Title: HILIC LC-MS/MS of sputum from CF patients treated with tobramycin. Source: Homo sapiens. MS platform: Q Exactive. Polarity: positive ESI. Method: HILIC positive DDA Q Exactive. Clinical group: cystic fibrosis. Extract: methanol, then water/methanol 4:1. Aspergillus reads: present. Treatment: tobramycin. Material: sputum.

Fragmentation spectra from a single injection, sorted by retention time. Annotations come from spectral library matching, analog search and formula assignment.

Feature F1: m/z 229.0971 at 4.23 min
* [115.0542,0.020]
* [146.0601,0.038] = C9H8NO+ (loss of C4H5NO)
* [183.0917,0.942] = C12H11N2+ (loss of CH2O2)
* [184.0951,0.194]
* [188.0706,0.050] = C11H10NO2+ (loss of C2H3N)
* [229.0972,1.000] = C13H13N2O2+ precursor
ID: Tentative composition C13H13N2O2+.

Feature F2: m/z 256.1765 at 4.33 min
* [98.0600,0.051] = C5H8NO+ (loss of C6H14N4O)
* [152.1071,0.023]
* [169.1334,0.219] = C9H17N2O+ (loss of C2H5N3O)
* [196.1449,0.021]
* [197.1283,0.988] = C10H17N2O2+ (loss of CH5N3)
* [198.1321,0.137]
* [239.1503,0.162] = C11H19N4O2+ (loss of NH3)
* [256.1765,1.000] = C11H22N5O2+ precursor
ID: C11H22N5O2+; most likely C11H21N5O2 as [M+H]+. No structure assigned. Likely class: Carboxylic acids and derivatives.
Chance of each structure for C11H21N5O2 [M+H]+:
  CC(C)C1NC(=O)C(CCCNC(=N)N)NC1=O (in silico), p=18%
  something else, p=82%

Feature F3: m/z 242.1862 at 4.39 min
* [84.0808,0.173] = C5H10N+ (loss of C7H14N2O2)
* [86.0967,0.122] = C5H12N+ (loss of C7H12N2O2)
* [100.1122,0.171] = C6H14N+ (loss of C6H10N2O2)
* [112.0754,0.048] = C6H10NO+ (loss of C6H14N2O)
* [141.1019,0.208] = C7H13N2O+ (loss of C5H11NO)
* [143.1544,0.049] = C8H19N2+ (loss of C4H5NO2)
* [197.1651,0.187] = C11H21N2O+ (loss of CH3NO)
* [225.1599,1.000] = C12H21N2O2+ (loss of NH3)
* [226.1633,0.204]
* [242.1859,0.781] = C12H24N3O2+ precursor
ID: C12H24N3O2+; most likely C12H23N3O2 as [M+H]+. No structure assigned.
Chance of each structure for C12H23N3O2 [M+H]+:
  3-(4-aminobutyl)-6-(2-methylpropyl)piperazine-2,5-dione, CC(C)CC1NC(=O)C(CCCCN)NC1=O, p=40%
  3-(4-aminobutyl)-6-[(2S)-butan-2-yl]piperazine-2,5-dione, CCC(C)C1NC(=O)C(CCCCN)NC1=O (in silico), p=10%
  something else, p=50%

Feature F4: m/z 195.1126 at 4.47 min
* [89.0597,0.105]
* [98.0598,0.067] = C5H8NO+ (loss of C5H7NO)
* [167.1176,0.106] = C9H15N2O+ (loss of CO)
* [195.1122,1.000] = C10H15N2O2+ precursor
ID: Ion formula C10H15N2O2+; adduct and structure open. Likely class: Carboxylic acids and derivatives.

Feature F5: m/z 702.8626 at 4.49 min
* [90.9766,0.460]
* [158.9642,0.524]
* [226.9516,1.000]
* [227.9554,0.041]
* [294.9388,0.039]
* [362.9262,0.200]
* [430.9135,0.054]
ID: Unknown.

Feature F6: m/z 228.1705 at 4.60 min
* [84.0808,0.112] = C5H10N+ (loss of C6H12N2O2)
* [99.0915,0.039]
* [112.0754,0.032]
* [127.0867,0.272] = C6H11N2O+ (loss of C5H11NO)
* [141.1022,0.027]
* [169.0975,0.121] = C8H13N2O2+ (loss of C3H9N)
* [183.1491,0.187] = C10H19N2O+ (loss of CH3NO)
* [211.1440,1.000] = C11H19N2O2+ (loss of NH3)
* [212.1478,0.170]
* [228.1705,0.601] = C11H22N3O2+ precursor
ID: C11H22N3O2+; most likely C11H21N3O2 as [M+H]+. No structure assigned.
Chance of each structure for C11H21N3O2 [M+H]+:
  3-(4-aminobutyl)-6-propan-2-ylpiperazine-2,5-dione, CC(C)C1NC(=O)C(CCCCN)NC1=O (in silico), p=18%
  something else, p=82%

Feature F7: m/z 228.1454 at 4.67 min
* [98.0604,0.031]
* [141.1022,0.241] = C7H13N2O+ (loss of C2H5N3O)
* [168.1127,0.051] = C8H14N3O+ (loss of CH4N2O)
* [169.0971,1.000] = C8H13N2O2+ (loss of CH5N3)
* [170.0999,0.153]
* [211.1183,0.132] = C9H15N4O2+ (loss of NH3)
* [211.1441,0.161]
* [228.1457,0.898] = C9H18N5O2+ precursor
ID: C9H18N5O2+; most likely C9H17N5O2 as [M+H]+. No structure assigned.
Chance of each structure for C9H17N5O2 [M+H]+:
  CC1NC(=O)C(CCCNC(=N)N)NC1=O (in silico), p=15%
  something else, p=85%

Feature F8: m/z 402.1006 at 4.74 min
* [210.0740,0.053] = C8H13NNaO4+ (loss of C6H8O7)
* [226.0685,0.240] = C8H13NNaO5+ (loss of C6H8O6)
* [244.0795,0.228] = C8H15NNaO6+ (loss of C6H6O5)
* [286.0894,0.700] = C10H17NNaO7+ (loss of C4H4O4)
* [286.1206,0.035]
* [287.0935,0.054]
* [315.8336,0.030]
* [340.1018,0.099]
* [384.0923,0.037]
* [402.1001,1.000] = C14H21NNaO11+ precursor
ID: C14H21NNaO11+; most likely C14H21NO11 as [M+Na]+. No structure assigned. Likely class: Organooxygen compounds.
Chance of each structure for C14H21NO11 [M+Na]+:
  CC(=O)NC1C(O)OC(CO)C(O)C1OC1OC(C(=O)O)=CC(O)C1O, p=49%
  CC(=O)NC(C=O)C(OC1OC(C(=O)O)=CC(O)C1O)C(O)C(O)CO, p=17%
  CC(=O)NC1C(O)OC(CO)C(OC2OC(C(=O)O)=CC(O)C2O)C1O, p=10%
  CC(=O)NC(C=O)C(O)C(OC1OC(C(=O)O)=CC(O)C1O)C(O)CO, p=6%
  CC(=O)NC1C(O)OC(CO)C(OC2OC(OC=O)=CC(O)C2O)C1O, p=3%
  something else, p=15%

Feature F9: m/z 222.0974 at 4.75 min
* [84.0444,0.067] = C4H6NO+ (loss of C4H10O5)
* [119.0491,0.069]
* [126.0549,0.307] = C6H8NO2+ (loss of C2H8O4)
* [138.0550,1.000] = C7H8NO2+ (loss of CH8O4)
* [139.0583,0.115]
* [144.0657,0.248] = C6H10NO3+ (loss of C2H6O3)
* [168.0656,0.260] = C8H10NO3+ (loss of 3 H2O)
* [178.1227,0.115]
* [186.0758,0.146] = C8H12NO4+ (loss of 2 H2O)
* [204.0866,0.114] = C8H14NO5+ (loss of H2O)
ID: C8H15NO6, seen as [M+H]+. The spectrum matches N-acetylglucosamine, CC(=O)NC1C(O)OC(CO)C(O)C1O (MSI level 2). The spectrum does not separate it from N-Acetyl-D-Mannosamine (CC(O)=NC(C=O)C(O)C(O)C(O)CO).

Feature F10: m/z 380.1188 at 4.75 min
* [84.0444,0.142] = C4H6NO+
* [96.0443,0.094] = C5H6NO+
* [126.0549,0.363] = C6H8NO2+
* [138.0549,1.000] = C7H8NO2+
* [139.0584,0.106]
* [141.0182,0.150]
* [144.0655,0.210] = C6H10NO3+
* [168.0654,0.309] = C8H10NO3+
* [186.0759,0.330] = C8H12NO4+ (loss of C6H10O7)
* [204.0866,0.172] = C8H14NO5+ (loss of C6H8O6)
ID: Level 3: related to the [M+H]+ ion of Glycan Lacto-N-biose, CC(=O)NC1C(O)OC(CO)C(O)C1OC1OC(CO)C(O)C(O)C1O, with -H4 (-4.0313 Da). Likely C14H21NO11, observed as [M+H]+. Likely change: four fewer hydrogens (two more double bonds or rings). The formula is firmer than the structure.

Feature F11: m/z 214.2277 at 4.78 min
* [98.0962,0.140] = C6H12N+ (loss of C6H16N2)
* [100.1120,1.000] = C6H14N+ (loss of C6H14N2)
* [116.0706,0.707]
* [126.1275,0.126] = C8H16N+ (loss of C4H12N2)
* [139.1644,0.067]
* [143.1553,0.079] = C8H19N2+ (loss of C4H9N)
* [151.0786,0.062]
* [169.1695,0.308] = C10H21N2+ (loss of C2H7N)
* [173.0921,0.067]
* [214.2277,0.366] = C12H28N3+ precursor
ID: Ion formula C12H28N3+; adduct and structure open. This ion alone may not settle the call.

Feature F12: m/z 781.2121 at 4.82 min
* [139.0073,0.040]
* [226.0694,0.061] = C8H13NNaO5+
* [286.0895,0.342] = C10H17NNaO7+
* [309.8613,0.044]
* [402.1007,1.000] = C14H21NNaO11+
* [403.1032,0.189]
* [722.1615,0.049]
* [748.0004,0.050]
ID: Ion formula C28H42N2NaO22+; adduct and structure open. Likely class: Organooxygen compounds.

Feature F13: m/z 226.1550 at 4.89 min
* [84.0443,0.240] = C4H6NO+ (loss of C7H14N2O)
* [84.0808,0.139] = C5H10N+ (loss of C6H10N2O2)
* [116.0705,0.517] = C5H10NO2+ (loss of C6H10N2)
* [125.0712,0.160] = C6H9N2O+ (loss of C5H11NO)
* [181.0971,0.099] = C9H13N2O2+ (loss of C2H7N)
* [181.1330,0.038]
* [209.0932,0.039]
* [209.1285,1.000] = C11H17N2O2+ (loss of NH3)
* [210.1317,0.219]
* [226.1550,0.514] = C11H20N3O2+ precursor
ID: Ion formula C11H20N3O2+; adduct and structure open.

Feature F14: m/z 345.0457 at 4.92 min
* [81.0336,1.000] = C5H5O+
* [82.0369,0.034]
* [121.0258,0.074] = C5H6NaO2+
* [152.0571,0.141]
* [200.9921,0.588] = C5H7NaO5P+ (loss of C5H8N2O3)
* [201.9949,0.021]
* [219.0031,0.206]
* [247.0692,0.038] = C10H12N2NaO4+ (loss of H3PO4)
* [265.0811,0.030]
* [345.0458,0.215] = C10H15N2NaO8P+ precursor
ID: Level 2: Thymidine 5'-monophosphate | C10H15N2O8P | [M+Na]+ | C1(O)CC(n2cc(C)c(=O)[nH]c2=O)OC1COP(=O)(O)O

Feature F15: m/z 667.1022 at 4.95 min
* [81.0337,0.368] = C5H5O+
* [121.0259,0.037]
* [200.9922,0.509] = C5H7NaO5P+
* [201.9958,0.027]
* [219.0035,0.248]
* [306.8193,0.024]
* [345.0030,0.039]
* [345.0459,1.000]
* [346.0480,0.143]
* [466.9342,0.024]
ID: Ion formula C20H30N4NaO16P2+; adduct and structure open.

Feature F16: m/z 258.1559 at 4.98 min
* [89.0013,0.040]
* [115.0321,0.045]
* [155.0810,0.323] = C7H11N2O2+ (loss of C3H9N3O)
* [181.0974,0.060] = C9H13N2O2+ (loss of CH7N3O)
* [197.1031,0.072] = C8H13N4O2+ (loss of C2H7NO)
* [199.1076,0.556] = C9H15N2O3+ (loss of CH5N3)
* [200.1105,0.075]
* [207.1819,0.063]
* [214.1298,0.460] = C8H16N5O2+ (loss of C2H4O)
* [258.1557,1.000] = C10H20N5O3+ precursor
ID: C10H20N5O3+; most likely C10H19N5O3 as [M+H]+. No structure assigned.
Chance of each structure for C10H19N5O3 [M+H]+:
  CC(O)C1NC(=O)C(CCCNC(=N)N)NC1=O (in silico), p=13%
  something else, p=87%

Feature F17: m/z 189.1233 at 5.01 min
* [75.0556,0.063] = C2H7N2O+ (loss of C6H10O2)
* [86.0965,1.000] = C5H12N+ (loss of C3H5NO3)
* [87.0998,0.075]
* [132.1019,0.625] = C6H14NO2+ (loss of C2H3NO)
* [133.1052,0.084]
* [143.1180,0.547] = C7H15N2O+ (loss of CH2O2)
* [144.1212,0.036]
ID: C8H17N2O3+; most likely C8H16N2O3 as [M+H]+. No structure assigned. Likely class: Carboxylic acids and derivatives.
Chance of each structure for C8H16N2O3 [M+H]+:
  Gly-Ile, CCC(C)C(NC(=O)CN)C(=O)O, p=15%
  Gly-Leu, CC(C)CC(NC(=O)CN)C(=O)O, p=12%
  something else, p=73%

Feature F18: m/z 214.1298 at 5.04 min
* [98.0964,0.069] = C6H12N+ (loss of C2H4N4O2)
* [100.1120,0.328] = C6H14N+ (loss of C2H2N4O2)
* [116.0705,1.000] = C5H10NO2+ (loss of C3H6N4)
* [127.0869,0.131] = C6H11N2O+ (loss of C2H5N3O)
* [154.0978,0.062] = C7H12N3O+ (loss of CH4N2O)
* [155.0814,0.958] = C7H11N2O2+ (loss of CH5N3)
* [156.0851,0.093]
* [169.1699,0.117]
* [197.1036,0.121] = C8H13N4O2+ (loss of NH3)
* [214.1299,0.817] = C8H16N5O2+ precursor
ID: Ion formula C8H16N5O2+; adduct and structure open.

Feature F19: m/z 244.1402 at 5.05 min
* [84.0444,0.089] = C4H6NO+ (loss of C5H12N4O2)
* [84.0808,0.066] = C5H10N+ (loss of C4H8N4O3)
* [132.0653,0.152] = C5H10NO3+ (loss of C4H8N4)
* [155.0816,0.201] = C7H11N2O2+ (loss of C2H7N3O)
* [157.0972,0.181] = C7H13N2O2+ (loss of C2H5N3O)
* [185.0920,0.965] = C8H13N2O3+ (loss of CH5N3)
* [186.0956,0.124]
* [214.1299,0.074] = C8H16N5O2+ (loss of CH2O)
* [227.1139,0.106] = C9H15N4O3+ (loss of NH3)
* [244.1403,1.000] = C9H18N5O3+ precursor
ID: C9H18N5O3+; most likely C9H17N5O3 as [M+H]+. No structure assigned.
Chance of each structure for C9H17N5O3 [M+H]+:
  N=C(N)NCCCC1NC(=O)C(CO)NC1=O (in silico), p=11%
  something else, p=89%

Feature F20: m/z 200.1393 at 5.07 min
* [84.0807,0.140] = C5H10N+ (loss of C4H8N2O2)
* [99.0554,0.268] = C4H7N2O+ (loss of C5H11NO)
* [127.0502,0.113] = C5H7N2O2+ (loss of C4H11N)
* [128.1431,0.120] = C8H18N+ (loss of CN2O2)
* [153.1388,0.077]
* [155.1175,0.151] = C8H15N2O+ (loss of CH3NO)
* [160.0347,0.104]
* [183.1127,1.000] = C9H15N2O2+ (loss of NH3)
* [184.1160,0.127]
* [200.1397,0.413] = C9H18N3O2+ precursor
ID: Ion formula C9H18N3O2+; adduct and structure open.
Chance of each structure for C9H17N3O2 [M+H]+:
  3-(4-aminobutyl)-6-methylpiperazine-2,5-dione, CC1NC(=O)C(CCCCN)NC1=O, p=42%
  something else, p=58%

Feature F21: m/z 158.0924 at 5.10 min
* [98.0963,0.090]
* [112.0868,0.376] = C5H10N3+ (loss of CH2O2)
* [112.1121,0.032]
* [113.0900,0.037]
* [116.0704,0.073] = C5H10NO2+ (loss of CH2N2)
* [117.0739,0.127]
* [118.0861,0.036] = C5H12NO2+ (loss of CN2)
* [141.0655,0.018] = C6H9N2O2+ (loss of NH3)
* [158.0924,1.000] = C6H12N3O2+ precursor
ID: C6H12N3O2+; most likely C6H11N3O2 as [M+H]+. No structure assigned.
Chance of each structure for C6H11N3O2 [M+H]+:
  NC1=NCCCC(C(=O)O)N1, p=6%
  2-amino-5-(cyanoamino)pentanoic acid, N#CNCCCC(N)C(=O)O, p=4%
  something else, p=90%

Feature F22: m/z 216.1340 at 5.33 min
* [81.0337,0.209] = C5H5O+ (loss of C4H13N3O2)
* [84.0808,0.088] = C5H10N+ (loss of C4H8N2O3)
* [100.0757,0.287] = C5H10NO+ (loss of C4H8N2O2)
* [114.0911,0.189] = C6H12NO+ (loss of C3H6N2O2)
* [116.0706,1.000] = C5H10NO2+ (loss of C4H8N2O)
* [169.0977,0.088] = C8H13N2O2+ (loss of CH5NO)
* [171.1125,0.068] = C8H15N2O2+ (loss of CH3NO)
* [199.1077,0.872] = C9H15N2O3+ (loss of NH3)
* [200.1107,0.143]
* [216.1355,0.395] = C9H18N3O3+ precursor
ID: C9H18N3O3+; most likely C9H17N3O3 as [M+H]+. No structure assigned.
Chance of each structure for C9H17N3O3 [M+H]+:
  1-[(2S)-2,4-diaminobutanoyl]pyrrolidine-2-carboxylic acid, NCCC(N)C(=O)N1CCCC1C(=O)O (in silico), p=13%
  something else, p=87%

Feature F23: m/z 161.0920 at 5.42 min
* [90.0548,0.567] = C3H8NO2+ (loss of C3H5NO)
* [98.0600,1.000] = C5H8NO+ (loss of CH5NO2)
* [102.0552,0.071] = C4H8NO2+ (loss of C2H5NO)
* [115.0866,0.090] = C5H11N2O+ (loss of CH2O2)
* [116.0707,0.067] = C5H10NO2+ (loss of CH3NO)
* [133.1389,0.060]
* [161.0920,0.238] = C6H13N2O3+ precursor
ID: C6H13N2O3+; most likely C6H12N2O3 as [M+H]+. No structure assigned.
Chance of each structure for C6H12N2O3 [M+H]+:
  beta-Ala-Ala, CC(NC(=O)CCN)C(=O)O, p=13%
  alanyl-L-alanine, CC(N)C(=O)NC(C)C(=O)O, p=9%
  something else, p=78%

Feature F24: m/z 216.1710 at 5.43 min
* [81.0334,0.076] = C5H5O+ (loss of C5H17N3O)
* [86.0601,0.156] = C4H8NO+ (loss of C6H14N2O)
* [100.0755,0.147] = C5H10NO+ (loss of C5H12N2O)
* [114.0910,0.092] = C6H12NO+ (loss of C4H10N2O)
* [116.0706,1.000] = C5H10NO2+ (loss of C5H12N2)
* [170.0296,0.026]
* [188.1748,0.032]
* [199.1076,0.094]
* [199.1442,0.048] = C10H19N2O2+ (loss of NH3)
* [216.1711,0.368] = C10H22N3O2+ precursor
ID: C10H22N3O2+; most likely C10H21N3O2 as [M+H]+. No structure assigned.
Chance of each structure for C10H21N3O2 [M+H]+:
  CC(=O)NCCCCNCCCNC=O (in silico), p=14%
  N-[3-(3-acetamidopropylamino)propyl]acetamide, CC(=O)NCCCNCCCNC(C)=O, p=5%
  something else, p=81%

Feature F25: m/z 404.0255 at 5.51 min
* [113.0345,0.696] = C4H5N2O2+
* [176.9947,0.967] = C5H6O5P+
* [274.9723,0.070] = C5H9O9P2+ (loss of C4H7N3O2)
* [289.0208,0.672]
* [290.0235,0.126]
* [292.0736,0.077]
* [386.9995,1.000] = C9H13N2O11P2+ (loss of NH3)
* [387.9991,0.079]
* [399.3130,0.072]
ID: C9H16N3O11P2+; most likely C9H12N2O11P2 as [M+NH4]+. No structure assigned.
Chance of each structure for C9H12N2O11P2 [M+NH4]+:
  O=c1ccn(C2OC(COP(=O)(O)O)C3OP(=O)(O)OC32)c(=O)[nH]1, p=33%
  O=c1ccn(C2OC(COP(=O)(O)OP(=O)(O)O)=CC2O)c(=O)[nH]1, p=6%
  something else, p=61%

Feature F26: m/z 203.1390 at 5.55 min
* [100.0756,1.000] = C5H10NO+ (loss of C4H9NO2)
* [101.0789,0.069]
* [116.0705,0.089] = C5H10NO2+ (loss of C4H9NO)
* [125.1073,0.049] = C7H13N2+ (loss of C2H6O3)
* [126.0912,0.114] = C7H12NO+ (loss of C2H7NO2)
* [143.1176,0.021]
* [179.9907,0.033]
* [185.1281,0.035]
* [186.1126,0.033]
* [203.1390,0.293] = C9H19N2O3+ precursor
ID: Ion formula C9H19N2O3+; adduct and structure open.

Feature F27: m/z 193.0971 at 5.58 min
* [107.0491,0.018] = C7H7O+ (loss of C3H6N2O)
* [128.0191,0.034]
* [129.0202,0.094]
* [130.0166,0.170]
* [135.0439,0.388] = C8H7O2+ (loss of C2H6N2)
* [147.0315,0.018]
* [147.0916,0.191] = C9H11N2+ (loss of CH2O2)
* [148.0269,0.036]
* [148.0954,0.024]
* [193.0971,1.000] = C10H13N2O2+ precursor
ID: Ion formula C10H13N2O2+; adduct and structure open.

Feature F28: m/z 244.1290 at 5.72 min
* [116.0704,0.099] = C5H10NO2+ (loss of C5H8N2O2)
* [127.0866,1.000] = C6H11N2O+ (loss of C4H7NO3)
* [128.0898,0.118]
* [155.0816,0.490] = C7H11N2O2+ (loss of C3H7NO2)
* [179.9907,0.212]
* [187.1078,0.315] = C8H15N2O3+ (loss of C2H3NO)
* [198.0011,0.114]
* [209.0921,0.143] = C10H13N2O3+ (loss of H2O + NH3)
* [227.1016,0.291]
* [244.1279,0.169] = C10H18N3O4+ precursor
ID: C10H18N3O4+; most likely C10H17N3O4 as [M+H]+. No structure assigned.
Chance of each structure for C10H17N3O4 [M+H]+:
  Gly-Pro-Ala, CC(NC(=O)C1CCCN1C(=O)CN)C(=O)O, p=41%
  something else, p=59%

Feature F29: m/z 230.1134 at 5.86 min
* [100.0754,0.052] = C5H10NO+ (loss of C4H6N2O3)
* [127.0865,0.283] = C6H11N2O+ (loss of C3H5NO3)
* [173.0936,0.061]
* [196.0598,0.057]
* [212.1036,0.069] = C9H14N3O3+ (loss of H2O)
* [230.1135,1.000] = C9H16N3O4+ precursor
ID: C9H16N3O4+; most likely C9H15N3O4 as [M+H]+. No structure assigned. Likely class: Carboxylic acids and derivatives.
Chance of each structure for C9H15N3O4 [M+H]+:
  Gly-Pro-Gly, NCC(=O)N1CCCC1C(=O)NCC(=O)O, p=35%
  something else, p=65%

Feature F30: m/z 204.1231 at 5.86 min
* [85.0284,1.000] = C4H5O2+ (loss of C5H13NO2)
* [86.0318,0.064]
* [144.1017,0.038]
* [145.0494,0.161] = C6H9O4+ (loss of C3H9N)
* [204.1229,0.464] = C9H18NO4+ precursor
ID: Ion formula C9H18NO4+; adduct and structure open. Likely class: Carboxylic acids and derivatives.

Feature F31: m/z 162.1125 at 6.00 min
* [85.0285,0.043] = C4H5O2+ (loss of C3H11NO)
* [102.0914,0.057] = C5H12NO+ (loss of C2H4O2)
* [103.0389,0.227] = C4H7O3+ (loss of C3H9N)
* [104.0422,0.011]
* [162.1124,1.000] = C7H16NO3+ precursor
ID: Ion formula C7H16NO3+; adduct and structure open. Likely class: Organonitrogen compounds.

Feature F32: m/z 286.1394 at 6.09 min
* [86.0601,0.165] = C4H8NO+
* [87.8611,0.040]
* [112.0506,0.046] = C4H6N3O+ (loss of C8H14O4)
* [113.9899,0.039]
* [127.0866,0.226] = C6H11N2O+ (loss of C6H9NO4)
* [155.0822,0.082] = C7H11N2O2+ (loss of C5H9NO3)
* [189.0868,1.000] = C7H13N2O4+ (loss of C5H7NO)
* [190.0908,0.134]
* [204.2349,0.044]
* [286.1394,0.553] = C12H20N3O5+ precursor
ID: C12H20N3O5+; most likely C12H19N3O5 as [M+H]+. No structure assigned.
Chance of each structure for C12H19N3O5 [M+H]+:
  Glycyl-prolyl-hydroxyproline, NCC(=O)N1CCCC1C(=O)N1CC(O)CC1C(=O)O, p=25%
  O=C(O)CNC(=O)C1CC(O)CN1C(=O)C1CCCN1, p=8%
  O=C(NCC(=O)N1CC(O)CC1C(=O)O)C1CCCN1 (in silico), p=7%
  something else, p=60%

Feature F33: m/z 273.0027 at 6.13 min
* [76.0219,0.047] = C2H6NS+ (loss of C4H7NO4S2)
* [122.0270,1.000] = C3H8NO2S+ (loss of C3H5NO2S2)
* [151.9835,0.609] = C3H6NO2S2+ (loss of C3H7NO2S)
* [175.1289,0.026]
* [273.0028,0.129] = C6H13N2O4S3+ precursor
ID: C6H13N2O4S3+; most likely C6H12N2O4S3 as [M+H]+. No structure assigned.
Chance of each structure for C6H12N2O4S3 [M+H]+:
  Bis(2-amino-2-carboxyethyl)trisulfide, NC(CSSSCC(N)C(=O)O)C(=O)O, p=48%
  NC(CSSC(S)C(N)C(=O)O)C(=O)O, p=3%
  NC(CSSCC(N)(S)C(=O)O)C(=O)O, p=3%
  something else, p=46%

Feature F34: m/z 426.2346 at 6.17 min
* [84.0809,0.046] = C5H10N+
* [129.1022,0.299] = C6H13N2O+
* [130.1054,0.031]
* [187.1076,1.000] = C8H15N2O3+
* [188.1113,0.128]
* [222.1240,0.046] = C11H16N3O2+
* [240.1344,0.149] = C11H18N3O3+ (loss of C8H14N2O3)
* [337.1853,0.030]
* [426.2339,0.219] = C19H32N5O6+ precursor
ID: C19H32N5O6+; most likely C19H31N5O6 as [M+H]+. No structure assigned.
Chance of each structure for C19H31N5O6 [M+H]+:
  CC(NC(=O)C1CCCN1C(=O)C(CCCCN)NC(=O)C1CCC(=O)N1)C(=O)O (in silico), p=20%
  something else, p=80%

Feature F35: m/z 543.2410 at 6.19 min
* [86.0603,0.112] = C4H8NO+
* [143.0817,0.046] = C6H11N2O2+
* [155.0810,0.061] = C7H11N2O2+
* [171.0760,0.204] = C7H11N2O3+
* [187.1077,1.000] = C8H15N2O3+
* [188.1122,0.091]
* [244.1295,0.149] = C10H18N3O4+
* [357.1768,0.881]
* [358.1820,0.245]
* [358.9496,0.038]
ID: C22H35N6O10+; most likely C22H34N6O10 as [M+H]+. No structure assigned.

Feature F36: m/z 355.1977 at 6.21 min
* [84.0809,0.118] = C5H10N+
* [104.1070,0.131] = C5H14NO+
* [116.0705,0.411] = C5H10NO2+
* [129.1021,1.000] = C6H13N2O+
* [184.0735,0.142]
* [201.8891,0.033]
* [222.1236,0.160] = C11H16N3O2+ (loss of C5H11NO3)
* [240.1341,0.688] = C11H18N3O3+ (loss of C5H9NO2)
* [241.1351,0.033]
* [355.1995,0.193] = C16H27N4O5+ precursor
ID: C16H27N4O5+; most likely C16H26N4O5 as [M+H]+. No structure assigned.
Chance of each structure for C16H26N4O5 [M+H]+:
  NCCCCC(NC(=O)C1CCC(=O)N1)C(=O)N1CCCC1C(=O)O (in silico), p=21%
  something else, p=79%

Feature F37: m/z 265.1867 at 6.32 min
* [110.0715,0.037]
* [115.0865,0.212] = C5H11N2O+ (loss of C5H14N2O3)
* [116.0706,0.579] = C5H10NO2+ (loss of C5H15N3O2)
* [117.0738,0.052]
* [133.0971,1.000] = C5H13N2O2+ (loss of C5H12N2O2)
* [134.1006,0.106]
ID: Ion formula C10H25N4O4+; adduct and structure open.

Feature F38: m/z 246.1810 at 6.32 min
* [84.0809,1.000] = C5H10N+ (loss of C6H14N2O3)
* [85.0841,0.068]
* [115.0043,0.040]
* [129.1021,0.253] = C6H13N2O+ (loss of C5H11NO2)
* [147.1130,0.055] = C6H15N2O2+ (loss of C5H9NO)
* [229.1545,0.151] = C11H21N2O3+ (loss of NH3)
* [246.1807,0.173] = C11H24N3O3+ precursor
ID: C11H24N3O3+; most likely C11H23N3O3 as [M+H]+. No structure assigned.
Chance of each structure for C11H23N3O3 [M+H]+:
  Lysylvaline, CC(C)C(NC(=O)C(N)CCCCN)C(=O)O, p=30%
  Valyllysine, CC(C)C(N)C(=O)NC(CCCCN)C(=O)O, p=5%
  something else, p=65%
